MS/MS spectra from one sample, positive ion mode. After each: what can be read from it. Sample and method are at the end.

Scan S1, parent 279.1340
84.0809/2
86.0965/3
107.0490/2
134.0965/1
143.0339/1
145.1010/2
147.0918/9 "C9H11N2+"
149.0237/3
159.0806/1
163.0868/12 "C9H11N2O+"
173.0958/2
202.0861/2
219.0288/1
219.1129/2
220.0965/2
222.0585/2
229.1342/1
230.0814/71 "C13H12NO3+"
233.1279/2
233.1844/2
235.1442/1
247.1064/8
247.1461/3
248.0920/100 "C13H14NO4+"
261.1231/7 "C14H17N2O3+"
261.1591/5
262.1069/4
279.1339/42 "C14H19N2O4+ (precursor)"
Call: Ion formula C14H19N2O4+; adduct and structure open. Estimated probability 0.96. tR 3.4 min.

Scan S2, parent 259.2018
79.0545/3
84.0810/2
86.0966/2
96.0809/6 "C6H10N+"
97.0649/4
100.0758/6 "C5H10NO+"
107.0856/2
111.0441/2
114.0915/75 "C6H12NO+"
115.0754/2
129.0184/3
129.0911/19 "C7H13O2+"
139.0391/4
142.0323/14
146.1177/46 "C7H16NO2+"
167.0341/2
170.0271/3
171.0808/2
192.1022/3
199.0598/4
199.0762/2
210.1127/2
213.0701/3
227.1757/8 "C12H23N2O2+"
241.1915/4
242.1409/3
242.1754/93 "C13H24NO3+"
259.2026/100 "C13H27N2O3+ (precursor)"
Call: C13H27N2O3+; most likely C13H26N2O3 as [M+H]+. No structure assigned. Estimated probability 0.99. tR 3.4 min.
Chance of each structure for C13H26N2O3 [M+H]+: methyl 6-(6-aminohexanoylamino)hexanoate, COC(=O)CCCCCNC(=O)CCCCCN (in silico): 12%; something else: 88%

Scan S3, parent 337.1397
84.0810/6 "C5H10N+"
86.0967/7 "C5H12N+"
107.0493/9 "C7H7O+"
121.0646/4 "C8H9O+"
123.0557/4 "C6H7N2O+"
163.1480/7 "C12H19+"
187.0870/20 "C11H11N2O+"
188.0943/7
191.1422/4
227.1209/9
231.0761/4 "C12H11N2O3+"
241.0993/7
245.1284/5 "C14H17N2O2+"
255.1138/10 "C15H15N2O2+"
259.1100/4
259.1447/6 "C15H19N2O2+"
261.1234/15 "C14H17N2O3+"
273.1229/11 "C15H17N2O3+"
277.1171/5
287.1046/6
287.1389/37
291.1335/6 "C15H19N2O4+"
301.1169/7
305.1132/100 "C15H17N2O5+"
305.1497/61
319.1285/16 "C16H19N2O5+"
319.1656/32
337.1390/38 "C16H21N2O6+ (precursor)"
Call: Tentative composition C16H21N2O6+. Estimated probability 0.81. tR 3.4 min.

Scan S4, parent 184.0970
79.0544/3
81.0702/2
82.0653/2
87.0443/1
96.0809/9 "C6H10N+"
106.0653/5 "C7H8N+"
107.0492/4 "C7H7O+"
109.0649/2
110.0602/100 "C6H8NO+"
124.0759/65 "C7H10NO+"
125.0598/2
134.0601/5 "C8H8NO+"
135.0441/2
138.0914/1
139.0754/1
142.0501/1
142.0862/2
152.0708/78 "C8H10NO2+"
156.1020/7 "C8H14NO2+"
166.0863/6 "C9H12NO2+"
184.0970/84 "C9H14NO3+ (precursor)"
Call: Ion formula C9H14NO3+; adduct and structure open. Estimated probability 1.00. tR 3.5 min.

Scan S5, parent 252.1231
84.0810/5 "C5H10N+"
86.0965/10 "C5H12N+"
87.0998/3
98.0964/3
107.0492/4 "C7H7O+"
111.0443/4 "C6H7O2+"
124.1125/3
136.0756/4
157.0651/5 "C11H9O+"
161.0601/3
174.0678/100 "C11H10O2+•"
182.1543/7
189.0901/5
190.0871/4 "C11H12NO2+"
191.0941/4
192.0657/3
192.1010/11
206.0822/6 "C11H12NO3+"
206.1174/11 "C12H16NO2+"
207.0650/5 "C11H11O4+"
217.0863/7 "C13H13O3+"
220.0608/4
220.0971/49 "C12H14NO3+"
234.0758/10
234.1127/12 "C13H16NO3+"
234.1478/8
234.1856/4
252.1234/85 "C13H18NO4+ (precursor)"
Call: Ion formula C13H18NO4+; adduct and structure open. Estimated probability 1.00. tR 3.6 min.

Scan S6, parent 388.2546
87.0442/4
89.0598/100 "C4H9O2+ (*CCOCCO)"
131.0705/2
133.0861/69 "C6H13O3+ (*CCOCCOCCO)"
177.1124/21 "C8H17O4+ (*CCOCCOCCOCCO)"
221.1388/3
239.1492/1
283.1751/3
327.2014/3
371.2281/26 "C16H35O9+"
Call: Best structure, with high confidence: Octaethylene glycol, OCCOCCOCCOCCOCCOCCOCCOCCO (C16H34O9, [M+NH4]+). Estimated probability 0.91. tR 3.6 min.
Chance of each structure for C16H34O9 [M+NH4]+: Octaethylene glycol, OCCOCCOCCOCCOCCOCCOCCOCCO: 91%; something else: 9%

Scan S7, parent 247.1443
85.0286/1
86.0966/6 "C5H12N+"
87.0999/4
88.0394/1
88.1033/3
100.1123/1
101.1154/1
102.1188/2
113.0234/10
130.0654/2
131.1262/1
132.1294/1
171.0655/8
174.1155/1
186.1157/3
187.1236/1
200.1306/1
201.1389/23 "C13H17N2+"
203.1552/1
214.1104/1
215.1584/1
218.1049/1
229.1339/81 "C14H17N2O+"
247.1443/100 "C14H19N2O2+ (precursor)"
Call: Ion formula C14H19N2O2+; adduct and structure open. Estimated probability 1.00. tR 3.6 min.

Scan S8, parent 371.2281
84.0446/1
84.0810/3
86.0964/2
87.0443/4 "C4H7O2+"
89.0599/100 "C4H9O2+ (*CCOCCO)"
107.0493/4 "C7H7O+"
107.0702/1
129.1023/1
131.0707/2
133.0861/63 "C6H13O3+ (*CCOCCOCCO)"
175.0756/1
177.1123/13 "C8H17O4+ (*CCOCCOCCOCCO)"
207.1021/1
268.1081/6
283.1752/1
289.1076/1
297.1083/1
307.1190/1
311.1044/2
327.1750/2
339.1208/2
353.1197/1
354.1197/1
371.2335/5
Call: Best structure, with high confidence: Octaethylene glycol, OCCOCCOCCOCCOCCOCCOCCOCCO (C16H34O9, [M+H]+). Likely class: Organooxygen compounds. Estimated probability 0.91. tR 3.6 min.
Chance of each structure for C16H34O9 [M+H]+: Octaethylene glycol, OCCOCCOCCOCCOCCOCCOCCOCCO: 91%; something else: 9%

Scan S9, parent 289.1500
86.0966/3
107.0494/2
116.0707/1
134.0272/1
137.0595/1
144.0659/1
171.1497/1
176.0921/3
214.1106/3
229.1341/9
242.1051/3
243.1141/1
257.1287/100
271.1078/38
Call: No annotation. tR 3.7 min.

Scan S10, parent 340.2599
79.0545/1
96.0808/23 "C6H10N+"
113.1074/11 "C6H13N2+"
114.0914/25 "C6H12NO+"
115.0755/1
208.1810/1
209.1651/56 "C12H21N2O+"
226.1917/6 "C12H24N3O+"
227.1757/23 "C12H23N2O2+"
228.1595/2
322.2491/100 "C18H32N3O2+"
340.2599/93 "C18H34N3O3+ (precursor)"
Call: Ion formula C18H34N3O3+; adduct and structure open. Estimated probability 0.99. tR 3.7 min.

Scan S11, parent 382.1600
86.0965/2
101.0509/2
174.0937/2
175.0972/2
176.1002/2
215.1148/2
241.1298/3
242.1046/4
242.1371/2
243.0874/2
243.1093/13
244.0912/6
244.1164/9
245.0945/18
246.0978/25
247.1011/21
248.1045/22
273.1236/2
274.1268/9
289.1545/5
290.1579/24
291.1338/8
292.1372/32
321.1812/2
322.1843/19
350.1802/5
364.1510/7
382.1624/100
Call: Unknown. tR 3.7 min.

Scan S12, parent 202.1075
82.0290/1
84.0445/1
86.0602/2
96.0445/14 "C5H6NO+"
100.0394/17 "C4H6NO2+"
100.0758/10 "C5H10NO+"
101.0510/2
107.0858/1
111.0441/1
112.0475/1
114.0551/12 "C5H8NO2+"
128.0707/25 "C6H10NO2+"
141.0459/2
142.0336/1
142.0499/8 "C6H8NO3+"
142.0864/100 "C7H12NO2+"
143.0704/3
156.0657/10 "C7H10NO3+"
160.0971/68 "C7H14NO3+"
167.1068/3
170.0441/3
170.0814/32 "C8H12NO3+"
172.0687/1
174.0669/1
184.0977/1
185.0812/2
187.1189/4
202.1080/11 "C9H16NO4+ (precursor)"
Call: Ion formula C9H16NO4+; adduct and structure open. Estimated probability 1.00. tR 3.7 min.

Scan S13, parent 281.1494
86.0965/5 "C5H12N+"
87.0442/22 "C4H7O2+"
89.0598/12
99.0442/56 "C5H7O2+"
107.0493/7 "C7H7O+"
117.0546/7 "C5H9O3+"
118.0323/17
120.0809/5 "C8H10N+"
122.0605/4 "C7H8NO+"
124.0760/6 "C7H10NO+"
131.0704/6 "C6H11O3+"
133.0856/4
161.0811/4 "C7H13O4+"
202.0734/9
203.0842/6
203.1183/5 "C12H15N2O+"
208.1337/5 "C12H18NO2+"
213.1031/7 "C13H13N2O+"
220.1342/4
221.1320/5
231.1135/34 "C13H15N2O2+"
236.1287/7 "C13H18NO3+"
249.0904/8
249.1236/100 "C13H17N2O3+"
253.1545/4 "C13H21N2O3+"
263.1393/5 "C14H19N2O3+"
264.1249/4
281.1495/85 "C14H21N2O4+ (precursor)"
Call: Tentative composition C14H21N2O4+. Estimated probability 0.72. tR 3.8 min.

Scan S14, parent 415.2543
87.0442/6 "C4H7O2+"
89.0598/100 "C4H9O2+"
131.0704/2 "C6H11O3+"
133.0860/59 "C6H13O3+"
177.1124/13 "C8H17O4+"
221.1386/1 "C10H21O5+"
415.2573/2 "C18H39O10+ (precursor)"
Call: Level 3: C18H38O10 | [M+H]+ | Nonaethylene glycol or isomer | C(CO)OCCOCCOCCOCCOCCOCCOCCOCCO. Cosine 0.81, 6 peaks. tR 3.8 min.

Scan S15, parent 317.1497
83.0493/3
84.0446/3
84.0810/6 "C5H10N+"
86.0966/8 "C5H12N+"
87.0999/3
99.0441/3
100.0757/8 "C5H10NO+"
107.0493/6 "C7H7O+"
115.0755/6 "C6H11O2+"
126.0915/5 "C7H12NO+"
136.0760/4
137.0600/4
138.0915/100 "C8H12NO+"
140.0708/13 "C7H10NO2+"
154.0866/13 "C8H12NO2+"
155.0943/40
156.1023/24 "C8H14NO2+"
158.1177/8 "C8H16NO2+"
162.0552/84 "C9H8NO2+"
239.1207/4
243.1131/4
257.1282/6 "C15H17N2O2+"
281.1277/4
285.1211/8
299.1022/16
299.1389/13 "C17H19N2O3+"
302.1627/13
317.1502/48 "C17H21N2O4+ (precursor)"
Call: Ion formula C17H21N2O4+; adduct and structure open. Estimated probability 1.00. tR 3.8 min.

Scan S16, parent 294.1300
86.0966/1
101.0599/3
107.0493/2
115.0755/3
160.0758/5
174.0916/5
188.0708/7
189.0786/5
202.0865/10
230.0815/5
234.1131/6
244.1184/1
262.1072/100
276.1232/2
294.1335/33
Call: No annotation. tR 3.8 min.

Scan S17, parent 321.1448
84.0809/3
86.0966/3
98.0600/2
107.0492/3
108.0445/55 "C6H6NO+"
110.0599/2
122.0602/14 "C7H8NO+"
138.0551/18 "C7H8NO2+"
140.0708/44 "C7H10NO2+"
150.0552/23 "C8H8NO2+"
154.0865/3
182.0815/100 "C9H12NO3+"
184.0971/4 "C9H14NO3+"
229.1227/2
243.1125/5 "C14H15N2O2+"
243.1384/3
247.1073/2
261.1248/6 "C14H17N2O3+"
271.1060/2
271.1332/3
275.1381/3
279.1338/3
289.1178/8 "C15H17N2O4+"
289.1539/3
303.1328/14
303.1684/2
304.1153/2
321.1441/51 "C16H21N2O5+ (precursor)"
Call: Ion formula C16H21N2O5+; adduct and structure open. Estimated probability 0.99. tR 3.9 min.

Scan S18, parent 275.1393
86.0966/11 "C5H12N+"
101.0600/4 "C5H9O2+"
107.0493/18 "C7H7O+"
131.0858/4 "C10H11+"
138.0550/11 "C7H8NO2+"
138.0916/9 "C8H12NO+"
145.0650/13 "C10H9O+"
158.0968/32 "C11H12N+"
169.0642/7 "C12H9O+"
172.1119/8 "C12H14N+"
174.0916/10 "C11H12NO+"
183.0856/10
187.0749/11 "C12H11O2+"
197.0601/7 "C13H9O2+"
202.0862/9 "C12H12NO2+"
215.0695/42
215.1178/9 "C13H15N2O+"
216.1024/94 "C13H14NO2+"
229.1342/72 "C14H17N2O+"
230.1184/11 "C14H16NO2+"
230.1415/7
233.0787/7
243.0632/14
243.1127/86 "C14H15N2O2+"
257.0905/6
257.1312/13
258.1138/18 "C15H16NO3+"
275.1405/100 "C15H19N2O3+ (precursor)"
Call: Ion formula C15H19N2O3+; adduct and structure open. Estimated probability 1.00. tR 3.9 min.

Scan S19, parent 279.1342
89.0056/3
97.0285/7 "C5H5O2+"
107.0492/4 "C7H7O+"
117.0546/4 "C5H9O3+"
129.0547/6 "C6H9O3+"
134.0966/4 "C9H12N+"
145.0323/3
145.0650/2 "C10H9O+"
149.0234/3 "C8H5O3+"
163.0424/10
163.0872/3 "C9H11N2O+"
173.0266/2
175.0752/4 "C11H11O2+"
177.1033/3 "C10H13N2O+"
178.0863/4 "C10H12NO2+"
202.0864/3 "C12H12NO2+"
205.0981/10 "C11H13N2O2+"
219.0643/5
219.1140/8 "C12H15N2O2+"
230.0813/3 "C13H12NO3+"
234.1131/4 "C13H16NO3+"
247.1082/20 "C13H15N2O3+"
247.1448/3
261.0685/6
261.1234/6 "C14H17N2O3+"
261.1590/5
262.1068/3 "C14H16NO4+"
279.1342/100 "C14H19N2O4+ (precursor)"
Call: Tentative composition C14H19N2O4+. Estimated probability 0.54. tR 3.9 min.

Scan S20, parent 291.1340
124.0759/13 "C7H10NO+"
136.0759/2
146.0602/2
162.0909/1
172.0769/2
172.0999/3
189.1035/2
195.0652/2
199.0874/2
200.0947/4
214.0997/4
215.1184/100 "C13H15N2O+"
217.0985/5
228.1021/2
230.1207/1
231.1125/3
232.0978/1
232.1210/2
242.0947/2
245.1289/33 "C14H17N2O2+"
246.1117/3
247.1446/3
257.0920/2
259.1079/15 "C14H15N2O3+"
263.1391/2
273.1236/14 "C15H17N2O3+"
274.1069/6 "C15H16NO4+"
291.1332/78 "C15H19N2O4+ (precursor)"
Call: Ion formula C15H19N2O4+; adduct and structure open. Estimated probability 0.99. tR 3.9 min.

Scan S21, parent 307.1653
86.0965/4 "C5H12N+"
107.0493/7 "C7H7O+"
124.0756/4 "C7H10NO+"
129.0659/20 "C5H9N2O2+"
130.0501/8 "C5H8NO3+"
133.0650/17 "C9H9O+"
161.0600/40 "C10H9O2+"
162.0549/4 "C9H8NO2+"
174.0916/4 "C11H12NO+"
179.0710/5 "C10H11O3+"
190.0709/4
190.0888/4
201.1049/5
215.0711/5 "C13H11O3+"
219.1136/23 "C12H15N2O2+"
229.0995/8
229.1336/7 "C14H17N2O+"
233.0946/7
247.1084/62 "C13H15N2O3+"
257.0928/4
257.1304/4
261.1631/7
275.1033/17
275.1391/17 "C15H19N2O3+"
289.1177/23
289.1541/23 "C16H21N2O3+"
290.1407/6
307.1655/100 "C16H23N2O4+ (precursor)"
Call: Ion formula C16H23N2O4+; adduct and structure open. Estimated probability 0.96. tR 3.9 min.

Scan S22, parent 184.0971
93.0700/1
95.0856/2
96.0445/2
96.0809/3
101.0598/1
110.0602/10 "C6H8NO+"
110.0967/1
121.0648/2
122.0966/2
123.0807/1
124.0759/100 "C7H10NO+"
128.0706/1
138.0915/21 "C8H12NO+"
143.1181/8
149.0597/2
149.1178/1
152.0708/5 "C8H10NO2+"
156.1020/2
166.0864/23 "C9H12NO2+"
166.1229/2
184.0971/55 "C9H14NO3+ (precursor)"
Call: Ion formula C9H14NO3+; adduct and structure open. Estimated probability 1.00. tR 4.0 min.

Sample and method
Source given for the study: environmental samples
Mass spectrometer: Q Exactive
Sample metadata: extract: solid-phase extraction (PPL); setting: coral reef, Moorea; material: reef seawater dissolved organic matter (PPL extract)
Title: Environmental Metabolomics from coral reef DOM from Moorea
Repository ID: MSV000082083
